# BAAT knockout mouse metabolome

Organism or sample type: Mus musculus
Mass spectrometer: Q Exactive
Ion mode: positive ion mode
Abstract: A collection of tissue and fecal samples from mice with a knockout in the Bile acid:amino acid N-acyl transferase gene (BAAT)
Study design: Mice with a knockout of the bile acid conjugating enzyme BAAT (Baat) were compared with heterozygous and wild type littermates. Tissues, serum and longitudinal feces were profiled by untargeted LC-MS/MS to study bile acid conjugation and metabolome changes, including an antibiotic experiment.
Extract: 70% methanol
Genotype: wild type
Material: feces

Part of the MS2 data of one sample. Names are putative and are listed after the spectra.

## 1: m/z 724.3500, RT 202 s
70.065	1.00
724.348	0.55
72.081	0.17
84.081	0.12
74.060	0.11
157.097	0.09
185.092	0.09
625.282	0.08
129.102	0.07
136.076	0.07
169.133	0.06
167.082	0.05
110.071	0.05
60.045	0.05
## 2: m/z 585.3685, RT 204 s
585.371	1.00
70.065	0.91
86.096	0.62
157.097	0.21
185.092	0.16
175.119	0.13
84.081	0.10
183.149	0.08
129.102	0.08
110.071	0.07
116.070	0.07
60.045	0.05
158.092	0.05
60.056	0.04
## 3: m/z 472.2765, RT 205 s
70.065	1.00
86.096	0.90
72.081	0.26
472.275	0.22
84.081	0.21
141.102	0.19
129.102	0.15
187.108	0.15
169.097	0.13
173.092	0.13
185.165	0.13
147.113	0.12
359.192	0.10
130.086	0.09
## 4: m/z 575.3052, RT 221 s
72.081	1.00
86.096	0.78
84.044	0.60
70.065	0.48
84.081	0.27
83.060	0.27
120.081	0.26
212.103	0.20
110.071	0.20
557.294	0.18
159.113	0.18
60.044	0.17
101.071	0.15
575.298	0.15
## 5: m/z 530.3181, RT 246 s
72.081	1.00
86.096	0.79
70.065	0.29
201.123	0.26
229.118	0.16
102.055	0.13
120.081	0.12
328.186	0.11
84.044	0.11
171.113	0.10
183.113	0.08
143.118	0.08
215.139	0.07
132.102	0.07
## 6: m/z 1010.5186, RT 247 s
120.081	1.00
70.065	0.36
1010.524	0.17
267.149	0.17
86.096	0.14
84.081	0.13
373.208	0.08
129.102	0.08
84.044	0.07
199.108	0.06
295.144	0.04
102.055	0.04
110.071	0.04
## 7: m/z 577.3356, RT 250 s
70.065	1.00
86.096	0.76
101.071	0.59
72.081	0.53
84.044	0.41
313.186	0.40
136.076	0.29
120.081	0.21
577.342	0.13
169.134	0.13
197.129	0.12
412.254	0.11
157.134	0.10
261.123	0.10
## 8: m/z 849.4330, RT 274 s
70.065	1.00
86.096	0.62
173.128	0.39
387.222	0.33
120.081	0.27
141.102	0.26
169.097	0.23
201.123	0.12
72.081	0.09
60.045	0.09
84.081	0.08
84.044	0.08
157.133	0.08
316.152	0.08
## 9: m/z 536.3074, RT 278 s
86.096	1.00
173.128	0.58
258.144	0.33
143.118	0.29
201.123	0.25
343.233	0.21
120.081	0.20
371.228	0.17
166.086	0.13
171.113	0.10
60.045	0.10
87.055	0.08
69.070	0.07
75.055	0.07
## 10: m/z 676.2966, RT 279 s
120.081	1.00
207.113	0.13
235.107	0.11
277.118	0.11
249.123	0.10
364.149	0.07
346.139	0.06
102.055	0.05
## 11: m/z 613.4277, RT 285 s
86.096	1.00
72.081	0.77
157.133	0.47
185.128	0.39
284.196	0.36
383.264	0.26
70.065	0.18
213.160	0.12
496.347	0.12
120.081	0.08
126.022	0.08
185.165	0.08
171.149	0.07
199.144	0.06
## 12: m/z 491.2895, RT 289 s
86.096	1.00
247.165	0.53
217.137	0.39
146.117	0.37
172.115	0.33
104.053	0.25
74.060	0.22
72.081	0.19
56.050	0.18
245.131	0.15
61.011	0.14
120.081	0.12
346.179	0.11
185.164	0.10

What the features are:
1 (724.3500): Likely formula C32H49N7O12 ([M+H]+, ion C32H50N7O12+). Likely class: Polypeptides.
Peak assignments: m/z 60.045 C2H6NO+; m/z 70.065 C4H8N+; m/z 72.081 C4H10N+; m/z 74.060 C3H8NO+; m/z 84.081 C5H10N+; m/z 110.071 C5H8N3+; m/z 129.102 C6H13N2O+; m/z 136.076 C8H10NO+; m/z 157.097 C7H13N2O2+; m/z 167.082 C8H11N2O2+; m/z 169.133 C9H17N2O+; m/z 185.092 C8H13N2O3+; m/z 625.282 C27H41N6O11+ loss of C5H9NO; m/z 724.348 C32H50N7O12+ (precursor)
Candidates for C32H49N7O12 [M+H]+, with the chance of each: 13% CC(C)C(N)C(=O)N1CCCC1C(=O)NC(CO)C(=O)NCC(=O)NC(C(=O)NC(C(=O)NC(Cc1ccc(O)cc1)C(=O)O)C(C)O)C(C)O (in silico); 87% none of these
2 (585.3685): Composition C26H49N8O7+; not identified further. Likely class: Polypeptides.
Peak assignments: m/z 60.045 C2H6NO+; m/z 70.065 C4H8N+; m/z 84.081 C5H10N+; m/z 86.096 C5H12N+; m/z 110.071 C5H8N3+; m/z 116.070 C5H10NO2+; m/z 129.102 C6H13N2O+; m/z 157.097 C7H13N2O2+; m/z 158.092 C6H12N3O2+; m/z 175.119 C6H15N4O2+; m/z 183.149 C10H19N2O+; m/z 185.092 C8H13N2O3+; m/z 585.371 C26H49N8O7+ (precursor)
3 (472.2765): Likely formula C21H37N5O7 ([M+H]+, ion C21H38N5O7+). Likely class: Polypeptides.
Peak assignments: m/z 70.065 C4H8N+; m/z 72.081 C4H10N+; m/z 84.081 C5H10N+; m/z 86.096 C5H12N+; m/z 129.102 C6H13N2O+; m/z 130.086 C6H12NO2+; m/z 141.102 C7H13N2O+; m/z 147.113 C6H15N2O2+; m/z 169.097 C8H13N2O2+; m/z 173.092 C7H13N2O3+; m/z 185.165 C10H21N2O+; m/z 187.108 C8H15N2O3+; m/z 359.192 C15H27N4O6+ loss of C6H11NO; m/z 472.275 C21H38N5O7+ (precursor)
4 (575.3052): Likely formula C24H42N6O10 ([M+H]+, ion C24H43N6O10+). Likely class: Carboxylic acids and derivatives.
Peak assignments: m/z 60.044 C2H6NO+; m/z 70.065 C4H8N+; m/z 72.081 C4H10N+; m/z 83.060 C4H7N2+; m/z 84.044 C4H6NO+; m/z 84.081 C5H10N+; m/z 86.096 C5H12N+; m/z 101.071 C4H9N2O+; m/z 110.071 C5H8N3+; m/z 120.081 C8H10N+; m/z 159.113 C7H15N2O2+; m/z 212.103 C9H14N3O3+; m/z 557.294 C24H41N6O9+ loss of H2O; m/z 575.298 C24H43N6O10+ (precursor)
5 (530.3181): Likely formula C24H43N5O8 ([M+H]+, ion C24H44N5O8+). Likely class: Carboxylic acids and derivatives.
Peak assignments: m/z 70.065 C4H8N+; m/z 72.081 C4H10N+; m/z 84.044 C4H6NO+; m/z 86.096 C5H12N+; m/z 102.055 C4H8NO2+; m/z 120.081 C8H10N+; m/z 132.102 C6H14NO2+; m/z 143.118 C7H15N2O+; m/z 171.113 C8H15N2O2+; m/z 183.113 C9H15N2O2+; m/z 201.123 C9H17N2O3+; m/z 215.139 C10H19N2O3+; m/z 229.118 C10H17N2O4+; m/z 328.186 C15H26N3O5+
6 (1010.5186): Composition C49H72N9O14+; not identified further. Likely class: Carboxylic acids and derivatives.
Peak assignments: m/z 70.065 C4H8N+; m/z 84.044 C4H6NO+; m/z 84.081 C5H10N+; m/z 86.096 C5H12N+; m/z 102.055 C4H8NO2+; m/z 110.071 C5H8N3+; m/z 120.081 C8H10N+; m/z 129.102 C6H13N2O+; m/z 199.108 C9H15N2O3+; m/z 267.149 C17H19N2O+; m/z 295.144 C18H19N2O2+; m/z 1010.524 C49H72N9O14+ (precursor)
7 (577.3356): Likely formula C28H44N6O7 ([M+H]+, ion C28H45N6O7+). Likely class: Carboxylic acids and derivatives.
Peak assignments: m/z 70.065 C4H8N+; m/z 72.081 C4H10N+; m/z 84.044 C4H6NO+; m/z 86.096 C5H12N+; m/z 101.071 C4H9N2O+; m/z 120.081 C8H10N+; m/z 136.076 C8H10NO+; m/z 157.134 C8H17N2O+; m/z 169.134 C9H17N2O+; m/z 197.129 C10H17N2O2+; m/z 261.123 C14H17N2O3+; m/z 313.186 C14H25N4O4+; m/z 412.254 C19H34N5O5+ loss of C9H11NO2
Candidates for C28H44N6O7 [M+H]+, with the chance of each: 20% CCC(C)C(N)C(=O)NC(C)C(=O)NC(CCC(N)=O)C(=O)NC(C(=O)NC(Cc1ccccc1)C(=O)O)C(C)C (in silico); 80% none of these
8 (849.4330): Likely formula C39H60N8O13 ([M+H]+, ion C39H61N8O13+). Likely class: Polypeptides.
Peak assignments: m/z 60.045 C2H6NO+; m/z 70.065 C4H8N+; m/z 72.081 C4H10N+; m/z 84.044 C4H6NO+; m/z 84.081 C5H10N+; m/z 86.096 C5H12N+; m/z 120.081 C8H10N+; m/z 141.102 C7H13N2O+; m/z 157.133 C8H17N2O+; m/z 169.097 C8H13N2O2+; m/z 173.128 C8H17N2O2+; m/z 201.123 C9H17N2O3+
9 (536.3074): Likely formula C26H41N5O7 ([M+H]+, ion C26H42N5O7+). Likely class: Polypeptides.
Peak assignments: m/z 60.045 C2H6NO+; m/z 69.070 C5H9+; m/z 75.055 C2H7N2O+; m/z 86.096 C5H12N+; m/z 87.055 C3H7N2O+; m/z 120.081 C8H10N+; m/z 143.118 C7H15N2O+; m/z 166.086 C9H12NO2+; m/z 171.113 C8H15N2O2+; m/z 173.128 C8H17N2O2+; m/z 201.123 C9H17N2O3+; m/z 258.144 C11H20N3O4+; m/z 343.233 C16H31N4O4+ loss of C10H11NO3; m/z 371.228 C17H31N4O5+ loss of C9H11NO2
10 (676.2966): Likely formula C35H41N5O9 ([M+H]+, ion C35H42N5O9+). Likely class: Carboxylic acids and derivatives.
Peak assignments: m/z 102.055 C4H8NO2+; m/z 120.081 C8H10N+; m/z 207.113 C11H15N2O2+; m/z 235.107 C12H15N2O3+; m/z 249.123 C13H17N2O3+; m/z 277.118 C14H17N2O4+; m/z 346.139 C17H20N3O5+; m/z 364.149 C17H22N3O6+
Candidates for C35H41N5O9 [M+H]+, with the chance of each: 19% NC(Cc1ccccc1)C(=O)NC(CCC(=O)O)C(=O)NC(CO)C(=O)NC(Cc1ccccc1)C(=O)NC(Cc1ccccc1)C(=O)O (in silico); 3% NC(CO)C(=O)NC(Cc1ccccc1)C(=O)NC(CCC(=O)O)C(=O)NC(Cc1ccccc1)C(=O)NC(Cc1ccccc1)C(=O)O (in silico); 78% none of these
11 (613.4277): Likely formula C30H56N6O7 ([M+H]+, ion C30H57N6O7+). Likely class: Carboxylic acids and derivatives.
Peak assignments: m/z 70.065 C4H8N+; m/z 72.081 C4H10N+; m/z 86.096 C5H12N+; m/z 120.081 C8H10N+; m/z 157.133 C8H17N2O+; m/z 171.149 C9H19N2O+; m/z 185.128 C9H17N2O2+; m/z 185.165 C10H21N2O+; m/z 199.144 C10H19N2O2+; m/z 213.160 C11H21N2O2+; m/z 284.196 C14H26N3O3+; m/z 383.264 C19H35N4O4+; m/z 496.347 C25H46N5O5+ loss of C5H11NO2
12 (491.2895): Likely formula C22H42N4O6S ([M+H]+, ion C22H43N4O6S+).
Peak assignments: m/z 56.050 C3H6N+; m/z 61.011 C2H5S+; m/z 72.081 C4H10N+; m/z 74.060 C3H8NO+; m/z 86.096 C5H12N+; m/z 104.053 C4H10NS+; m/z 120.081 C8H10N+; m/z 146.117 C7H16NO2+; m/z 172.115 C9H18NS+; m/z 185.164 C10H21N2O+; m/z 217.137 C10H21N2OS+; m/z 245.131 C11H21N2O2S+; m/z 247.165 C11H23N2O4+; m/z 346.179 C15H28N3O4S+ loss of C7H15NO2
